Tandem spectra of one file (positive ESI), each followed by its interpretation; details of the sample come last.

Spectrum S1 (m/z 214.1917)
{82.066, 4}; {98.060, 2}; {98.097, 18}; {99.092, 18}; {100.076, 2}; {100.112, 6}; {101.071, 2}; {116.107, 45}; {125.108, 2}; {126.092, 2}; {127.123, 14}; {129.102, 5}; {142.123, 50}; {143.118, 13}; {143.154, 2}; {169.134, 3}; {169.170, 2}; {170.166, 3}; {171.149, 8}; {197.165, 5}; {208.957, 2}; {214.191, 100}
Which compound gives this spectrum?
Tentative composition C11H24N3O+. Confidence 0.87. Eluted at 34 s.
Annotated peaks: 82.066 C5H8N+; 98.097 C6H12N+; 99.092 C5H11N2+; 100.112 C6H14N+; 101.071 C4H9N2O+; 116.107 C6H14NO+; 127.123 C7H15N2+; 129.102 C6H13N2O+; 142.123 C8H16NO+; 143.118 C7H15N2O+; 169.134 C9H17N2O+; 169.170 C10H21N2+; 170.166 C9H20N3+; 171.149 C9H19N2O+; 197.165 C11H21N2O+; 214.191 C11H24N3O+ precursor

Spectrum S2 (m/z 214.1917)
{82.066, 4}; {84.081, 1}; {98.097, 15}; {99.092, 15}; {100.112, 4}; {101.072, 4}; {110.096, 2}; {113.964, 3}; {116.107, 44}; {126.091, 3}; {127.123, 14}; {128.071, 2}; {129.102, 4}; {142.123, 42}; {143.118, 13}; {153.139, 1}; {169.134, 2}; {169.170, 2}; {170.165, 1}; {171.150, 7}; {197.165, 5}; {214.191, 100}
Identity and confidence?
Tentative composition C11H24N3O+. Confidence 0.87. Eluted at 18 s.
Annotated peaks: 82.066 C5H8N+; 98.097 C6H12N+; 99.092 C5H11N2+; 100.112 C6H14N+; 101.072 C4H9N2O+; 110.096 C7H12N+; 116.107 C6H14NO+; 126.091 C7H12NO+; 127.123 C7H15N2+; 129.102 C6H13N2O+; 142.123 C8H16NO+; 143.118 C7H15N2O+; 169.134 C9H17N2O+; 169.170 C10H21N2+; 171.150 C9H19N2O+; 197.165 C11H21N2O+; 214.191 C11H24N3O+ precursor

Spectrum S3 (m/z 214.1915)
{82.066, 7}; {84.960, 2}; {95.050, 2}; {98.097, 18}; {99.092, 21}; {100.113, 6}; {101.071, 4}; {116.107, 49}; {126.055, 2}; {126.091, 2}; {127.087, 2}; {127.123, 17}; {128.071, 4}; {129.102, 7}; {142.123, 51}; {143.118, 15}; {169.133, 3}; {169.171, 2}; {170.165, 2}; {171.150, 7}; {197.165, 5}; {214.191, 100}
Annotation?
Tentative composition C11H24N3O+. Confidence 0.87. Eluted at 29 s.
Annotated peaks: 82.066 C5H8N+; 98.097 C6H12N+; 99.092 C5H11N2+; 100.113 C6H14N+; 101.071 C4H9N2O+; 116.107 C6H14NO+; 126.091 C7H12NO+; 127.123 C7H15N2+; 129.102 C6H13N2O+; 142.123 C8H16NO+; 143.118 C7H15N2O+; 169.133 C9H17N2O+; 169.171 C10H21N2+; 170.165 C9H20N3+; 171.150 C9H19N2O+; 197.165 C11H21N2O+; 214.191 C11H24N3O+ precursor

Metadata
Mass spectrometer: Q Exactive
Preparation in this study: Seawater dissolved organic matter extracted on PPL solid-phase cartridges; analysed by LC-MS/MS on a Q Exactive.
Run type: pooled QC
Dataset: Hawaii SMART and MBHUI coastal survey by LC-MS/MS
